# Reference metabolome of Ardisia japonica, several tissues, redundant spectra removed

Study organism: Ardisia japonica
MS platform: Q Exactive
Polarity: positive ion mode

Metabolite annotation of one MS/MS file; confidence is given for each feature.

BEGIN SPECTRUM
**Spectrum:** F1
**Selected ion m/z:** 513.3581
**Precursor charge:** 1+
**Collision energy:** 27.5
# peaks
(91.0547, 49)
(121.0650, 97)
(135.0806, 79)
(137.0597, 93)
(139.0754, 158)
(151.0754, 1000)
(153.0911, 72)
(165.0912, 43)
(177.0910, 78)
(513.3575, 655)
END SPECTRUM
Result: Composition C32H49O5+; not identified further. Confidence 0.99.
Peak formulas, by exact mass: m/z 513.3575 C32H49O5+ (precursor); m/z 177.0910 C11H13O2+; m/z 165.0912 C10H13O2+; m/z 153.0911 C9H13O2+; m/z 151.0754 C9H11O2+; m/z 139.0754 C8H11O2+; m/z 137.0597 C8H9O2+; m/z 135.0806 C9H11O+; m/z 121.0650 C8H9O+; m/z 91.0547 C7H7+

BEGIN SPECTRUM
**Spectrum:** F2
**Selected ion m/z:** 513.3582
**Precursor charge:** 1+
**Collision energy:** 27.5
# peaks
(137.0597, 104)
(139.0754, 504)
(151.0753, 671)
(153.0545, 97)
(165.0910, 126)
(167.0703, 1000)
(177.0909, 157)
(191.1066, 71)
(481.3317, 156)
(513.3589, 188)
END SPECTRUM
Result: Composition C32H49O5+; not identified further. Confidence 0.99.
Peak formulas, by exact mass: m/z 513.3589 C32H49O5+ (precursor); m/z 481.3317 C31H45O4+ loss of CH4O; m/z 191.1066 C12H15O2+; m/z 177.0909 C11H13O2+; m/z 167.0703 C9H11O3+; m/z 165.0910 C10H13O2+; m/z 153.0545 C8H9O3+; m/z 151.0753 C9H11O2+; m/z 139.0754 C8H11O2+; m/z 137.0597 C8H9O2+

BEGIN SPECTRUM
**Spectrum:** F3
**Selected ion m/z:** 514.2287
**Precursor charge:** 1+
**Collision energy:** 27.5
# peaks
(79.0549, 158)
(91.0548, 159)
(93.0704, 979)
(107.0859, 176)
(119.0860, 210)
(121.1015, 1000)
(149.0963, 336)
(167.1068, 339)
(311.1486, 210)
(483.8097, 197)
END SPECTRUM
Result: C24H36NO11+; most likely C24H32O11 as [M+NH4]+. No structure assigned. Confidence 0.99.
Peak formulas, by exact mass: m/z 311.1486 C16H23O6+; m/z 167.1068 C10H15O2+; m/z 149.0963 C10H13O+; m/z 121.1015 C9H13+; m/z 119.0860 C9H11+; m/z 107.0859 C8H11+; m/z 93.0704 C7H9+; m/z 91.0548 C7H7+; m/z 79.0549 C6H7+

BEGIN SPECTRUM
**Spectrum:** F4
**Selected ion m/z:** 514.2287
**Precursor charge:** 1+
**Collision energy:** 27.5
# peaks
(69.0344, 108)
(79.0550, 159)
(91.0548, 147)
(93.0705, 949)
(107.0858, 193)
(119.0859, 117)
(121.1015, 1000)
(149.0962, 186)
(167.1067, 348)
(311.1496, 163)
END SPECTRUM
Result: C24H36NO11+; most likely C24H32O11 as [M+NH4]+. No structure assigned. Confidence 0.99.
Peak formulas, by exact mass: m/z 311.1496 C16H23O6+; m/z 167.1067 C10H15O2+; m/z 149.0962 C10H13O+; m/z 121.1015 C9H13+; m/z 119.0859 C9H11+; m/z 107.0858 C8H11+; m/z 93.0705 C7H9+; m/z 91.0548 C7H7+; m/z 79.0550 C6H7+; m/z 69.0344 C4H5O+

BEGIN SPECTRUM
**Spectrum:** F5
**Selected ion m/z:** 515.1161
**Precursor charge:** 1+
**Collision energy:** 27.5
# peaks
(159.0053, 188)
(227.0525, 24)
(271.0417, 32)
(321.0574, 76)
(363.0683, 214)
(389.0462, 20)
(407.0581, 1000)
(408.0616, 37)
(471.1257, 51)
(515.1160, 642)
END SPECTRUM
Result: C23H24NaO12+; most likely C23H24O12 as [M+Na]+. No structure assigned. Confidence 0.93.
Peak formulas, by exact mass: m/z 515.1160 C23H24NaO12+ (precursor); m/z 471.1257 C22H24NaO10+ loss of CO2; m/z 407.0581 C16H16NaO11+; m/z 363.0683 C15H16NaO9+; m/z 321.0574 C13H14NaO8+; m/z 159.0053 C7H4NaO3+

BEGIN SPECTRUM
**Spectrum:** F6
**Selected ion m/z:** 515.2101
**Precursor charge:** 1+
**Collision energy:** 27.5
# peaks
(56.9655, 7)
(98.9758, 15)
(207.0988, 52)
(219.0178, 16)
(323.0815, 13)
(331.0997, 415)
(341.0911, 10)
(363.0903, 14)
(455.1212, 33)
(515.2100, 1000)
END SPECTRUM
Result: Composition C22H36NaO12+; not identified further. Confidence 0.97.
Peak formulas, by exact mass: m/z 515.2100 C22H36NaO12+ (precursor); m/z 331.0997 C12H20NaO9+; m/z 207.0988 C10H16NaO3+

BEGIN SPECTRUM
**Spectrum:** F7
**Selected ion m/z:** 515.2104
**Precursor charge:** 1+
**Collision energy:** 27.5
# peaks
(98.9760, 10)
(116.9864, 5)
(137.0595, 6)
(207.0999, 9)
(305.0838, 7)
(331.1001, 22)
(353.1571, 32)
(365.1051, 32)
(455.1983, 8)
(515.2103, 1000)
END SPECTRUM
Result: C22H36NaO12+; most likely C22H36O12 as [M+Na]+. No structure assigned. Confidence 0.98.
Peak formulas, by exact mass: m/z 515.2103 C22H36NaO12+ (precursor); m/z 365.1051 C12H22NaO11+; m/z 353.1571 C16H26NaO7+; m/z 331.1001 C12H20NaO9+; m/z 305.0838 C10H18NaO9+; m/z 207.0999 C10H16NaO3+; m/z 137.0595 C8H9O2+

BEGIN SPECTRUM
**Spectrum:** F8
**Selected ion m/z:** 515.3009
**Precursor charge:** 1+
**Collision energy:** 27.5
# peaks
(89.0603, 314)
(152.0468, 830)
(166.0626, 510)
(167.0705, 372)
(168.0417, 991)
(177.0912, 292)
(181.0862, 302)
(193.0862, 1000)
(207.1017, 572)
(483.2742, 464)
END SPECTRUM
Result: Composition C30H43O7+; not identified further. Confidence 0.95.
Peak formulas, by exact mass: m/z 483.2742 C29H39O6+ loss of CH4O; m/z 207.1017 C12H15O3+; m/z 193.0862 C11H13O3+; m/z 181.0862 C10H13O3+; m/z 177.0912 C11H13O2+; m/z 168.0417 C8H8O4+•; m/z 167.0705 C9H11O3+; m/z 166.0626 C9H10O3+•; m/z 152.0468 C8H8O3+•

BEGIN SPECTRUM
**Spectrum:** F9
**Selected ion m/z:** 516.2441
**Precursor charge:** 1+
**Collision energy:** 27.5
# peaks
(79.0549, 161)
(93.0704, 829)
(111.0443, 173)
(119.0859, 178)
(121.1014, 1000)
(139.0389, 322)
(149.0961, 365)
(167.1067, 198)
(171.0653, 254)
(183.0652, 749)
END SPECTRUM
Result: C24H38NO11+; most likely C24H34O11 as [M+NH4]+. No structure assigned. Confidence 0.98.
Peak formulas, by exact mass: m/z 183.0652 C9H11O4+; m/z 171.0653 C8H11O4+; m/z 167.1067 C10H15O2+; m/z 149.0961 C10H13O+; m/z 139.0389 C7H7O3+; m/z 121.1014 C9H13+; m/z 119.0859 C9H11+; m/z 111.0443 C6H7O2+; m/z 93.0704 C7H9+; m/z 79.0549 C6H7+

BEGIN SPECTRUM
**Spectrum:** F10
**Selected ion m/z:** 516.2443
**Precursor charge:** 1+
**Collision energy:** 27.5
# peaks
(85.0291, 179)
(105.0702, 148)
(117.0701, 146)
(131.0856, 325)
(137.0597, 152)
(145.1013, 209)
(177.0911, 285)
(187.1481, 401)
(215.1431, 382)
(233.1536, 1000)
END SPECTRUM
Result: C24H38NO11+; most likely C24H34O11 as [M+NH4]+. No structure assigned. Confidence 0.98.
Peak formulas, by exact mass: m/z 233.1536 C15H21O2+; m/z 215.1431 C15H19O+; m/z 187.1481 C14H19+; m/z 177.0911 C11H13O2+; m/z 145.1013 C11H13+; m/z 137.0597 C8H9O2+; m/z 131.0856 C10H11+; m/z 117.0701 C9H9+; m/z 105.0702 C8H9+; m/z 85.0291 C4H5O2+

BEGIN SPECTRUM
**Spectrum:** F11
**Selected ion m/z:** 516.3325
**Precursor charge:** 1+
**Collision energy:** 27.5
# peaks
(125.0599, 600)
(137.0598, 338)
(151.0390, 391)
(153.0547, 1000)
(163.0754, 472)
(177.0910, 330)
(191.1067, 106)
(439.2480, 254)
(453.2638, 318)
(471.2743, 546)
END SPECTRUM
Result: Composition C30H46NO6+; not identified further. Confidence 0.93.
Peak formulas, by exact mass: m/z 471.2743 C28H39O6+ loss of C2H7N; m/z 453.2638 C28H37O5+ loss of C2H9NO; m/z 439.2480 C27H35O5+ loss of C3H11NO; m/z 191.1067 C12H15O2+; m/z 177.0910 C11H13O2+; m/z 163.0754 C10H11O2+; m/z 153.0547 C8H9O3+; m/z 151.0390 C8H7O3+; m/z 137.0598 C8H9O2+; m/z 125.0599 C7H9O2+

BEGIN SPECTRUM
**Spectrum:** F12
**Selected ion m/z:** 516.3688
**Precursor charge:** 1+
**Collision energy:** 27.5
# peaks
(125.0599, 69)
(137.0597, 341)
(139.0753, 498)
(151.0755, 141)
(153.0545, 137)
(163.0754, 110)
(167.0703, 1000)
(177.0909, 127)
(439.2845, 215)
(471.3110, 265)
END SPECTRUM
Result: Composition C31H50NO5+; not identified further. Confidence 0.91.
Peak formulas, by exact mass: m/z 471.3110 C29H43O5+ loss of C2H7N; m/z 439.2845 C28H39O4+ loss of C3H11NO; m/z 177.0909 C11H13O2+; m/z 167.0703 C9H11O3+; m/z 163.0754 C10H11O2+; m/z 153.0545 C8H9O3+; m/z 151.0755 C9H11O2+; m/z 139.0753 C8H11O2+; m/z 137.0597 C8H9O2+; m/z 125.0599 C7H9O2+

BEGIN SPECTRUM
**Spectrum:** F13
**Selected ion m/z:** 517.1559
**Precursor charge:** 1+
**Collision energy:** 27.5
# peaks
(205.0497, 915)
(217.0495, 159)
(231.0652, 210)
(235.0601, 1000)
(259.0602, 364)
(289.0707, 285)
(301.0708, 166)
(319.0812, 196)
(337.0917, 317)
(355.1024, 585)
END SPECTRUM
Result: C22H29O14+; most likely C22H28O14 as [M+H]+. No structure assigned. Confidence 0.99.
Peak formulas, by exact mass: m/z 355.1024 C16H19O9+; m/z 337.0917 C16H17O8+; m/z 319.0812 C16H15O7+; m/z 289.0707 C15H13O6+; m/z 259.0602 C14H11O5+; m/z 235.0601 C12H11O5+; m/z 231.0652 C13H11O4+; m/z 217.0495 C12H9O4+; m/z 205.0497 C11H9O4+

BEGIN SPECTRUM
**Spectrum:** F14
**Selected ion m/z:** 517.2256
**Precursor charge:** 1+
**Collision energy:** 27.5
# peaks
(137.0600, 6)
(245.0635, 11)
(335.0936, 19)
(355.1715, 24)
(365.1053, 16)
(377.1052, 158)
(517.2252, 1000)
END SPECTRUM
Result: C22H38NaO12+; most likely C22H38O12 as [M+Na]+. No structure assigned. Confidence 0.97.
Peak formulas, by exact mass: m/z 517.2252 C22H38NaO12+ (precursor); m/z 377.1052 C13H22NaO11+; m/z 365.1053 C12H22NaO11+; m/z 245.0635 C8H14NaO7+

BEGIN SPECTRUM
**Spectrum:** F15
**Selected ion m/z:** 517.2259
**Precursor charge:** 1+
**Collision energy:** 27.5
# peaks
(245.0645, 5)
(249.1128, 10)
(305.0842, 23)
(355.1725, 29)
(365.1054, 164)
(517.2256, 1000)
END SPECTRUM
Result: C22H38NaO12+; most likely C22H38O12 as [M+Na]+. No structure assigned. Confidence 0.99.
Peak formulas, by exact mass: m/z 517.2256 C22H38NaO12+ (precursor); m/z 365.1054 C12H22NaO11+; m/z 355.1725 C16H28NaO7+; m/z 305.0842 C10H18NaO9+; m/z 249.1128 C14H17O4+

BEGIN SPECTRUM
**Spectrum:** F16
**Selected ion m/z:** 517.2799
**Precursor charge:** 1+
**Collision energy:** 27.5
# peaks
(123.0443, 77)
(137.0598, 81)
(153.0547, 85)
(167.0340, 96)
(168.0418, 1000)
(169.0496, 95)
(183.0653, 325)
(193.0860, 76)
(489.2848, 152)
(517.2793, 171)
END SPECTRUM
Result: C29H41O8+; most likely C29H40O8 as [M+H]+. No structure assigned. Confidence 0.95.
Chance of each structure for C29H40O8 [M+H]+: COC1=C(C)C(=O)C(O)=C(CCCCCCCCCCCCCCC2=C(O)C(=O)C(C)=C(O)C2=O)C1=O, p=0.26; COC1=C(C)C(=O)C(O)=C(CCCCCCCCCCCCCC2=C(O)C(=O)C(C)=C(OC)C2=O)C1=O, p=0.11; none of these, p=0.63
Peak formulas, by exact mass: m/z 517.2793 C29H41O8+ (precursor); m/z 489.2848 C28H41O7+ loss of CO; m/z 193.0860 C11H13O3+; m/z 183.0653 C9H11O4+; m/z 169.0496 C8H9O4+; m/z 168.0418 C8H8O4+•; m/z 167.0340 C8H7O4+; m/z 153.0547 C8H9O3+; m/z 137.0598 C8H9O2+; m/z 123.0443 C7H7O2+

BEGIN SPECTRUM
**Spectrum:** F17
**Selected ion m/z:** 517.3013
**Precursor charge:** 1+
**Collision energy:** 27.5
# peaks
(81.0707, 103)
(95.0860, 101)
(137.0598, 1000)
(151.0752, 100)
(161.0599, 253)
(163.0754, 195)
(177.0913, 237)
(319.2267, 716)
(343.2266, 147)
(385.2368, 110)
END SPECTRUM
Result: C26H45O10+; most likely C26H44O10 as [M+H]+. No structure assigned. Confidence 0.98.
Peak formulas, by exact mass: m/z 385.2368 C24H33O4+; m/z 319.2267 C20H31O3+; m/z 177.0913 C11H13O2+; m/z 163.0754 C10H11O2+; m/z 161.0599 C10H9O2+; m/z 151.0752 C9H11O2+; m/z 137.0598 C8H9O2+; m/z 95.0860 C7H11+; m/z 81.0707 C6H9+

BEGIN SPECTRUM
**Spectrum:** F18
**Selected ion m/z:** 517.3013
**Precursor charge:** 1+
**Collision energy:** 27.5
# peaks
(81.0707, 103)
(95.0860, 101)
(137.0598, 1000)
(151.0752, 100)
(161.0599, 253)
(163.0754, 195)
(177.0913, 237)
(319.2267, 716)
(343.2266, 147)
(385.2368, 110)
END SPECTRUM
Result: C26H45O10+; most likely C26H44O10 as [M+H]+. No structure assigned. Confidence 0.98.
Peak formulas, by exact mass: m/z 385.2368 C24H33O4+; m/z 319.2267 C20H31O3+; m/z 177.0913 C11H13O2+; m/z 163.0754 C10H11O2+; m/z 161.0599 C10H9O2+; m/z 151.0752 C9H11O2+; m/z 137.0598 C8H9O2+; m/z 95.0860 C7H11+; m/z 81.0707 C6H9+

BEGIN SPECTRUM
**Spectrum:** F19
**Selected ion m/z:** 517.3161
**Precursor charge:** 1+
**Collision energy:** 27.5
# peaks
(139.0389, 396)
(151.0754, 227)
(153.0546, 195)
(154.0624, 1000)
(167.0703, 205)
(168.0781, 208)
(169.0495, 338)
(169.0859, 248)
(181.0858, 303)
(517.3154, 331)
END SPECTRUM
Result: C30H45O7+; most likely C30H44O7 as [M+H]+. No structure assigned. Confidence 0.99.
Peak formulas, by exact mass: m/z 517.3154 C30H45O7+ (precursor); m/z 181.0858 C10H13O3+; m/z 169.0859 C9H13O3+; m/z 169.0495 C8H9O4+; m/z 168.0781 C9H12O3+•; m/z 167.0703 C9H11O3+; m/z 154.0624 C8H10O3+•; m/z 153.0546 C8H9O3+; m/z 151.0754 C9H11O2+; m/z 139.0389 C7H7O3+

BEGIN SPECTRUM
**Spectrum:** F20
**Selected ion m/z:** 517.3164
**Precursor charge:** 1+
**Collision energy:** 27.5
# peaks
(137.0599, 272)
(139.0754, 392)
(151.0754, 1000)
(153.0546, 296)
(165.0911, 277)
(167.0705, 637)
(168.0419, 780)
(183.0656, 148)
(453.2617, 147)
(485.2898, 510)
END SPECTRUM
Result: C30H45O7+; most likely C30H44O7 as [M+H]+. No structure assigned. Confidence 0.84.
Peak formulas, by exact mass: m/z 485.2898 C29H41O6+ loss of CH4O; m/z 183.0656 C9H11O4+; m/z 168.0419 C8H8O4+•; m/z 167.0705 C9H11O3+; m/z 165.0911 C10H13O2+; m/z 153.0546 C8H9O3+; m/z 151.0754 C9H11O2+; m/z 139.0754 C8H11O2+; m/z 137.0599 C8H9O2+
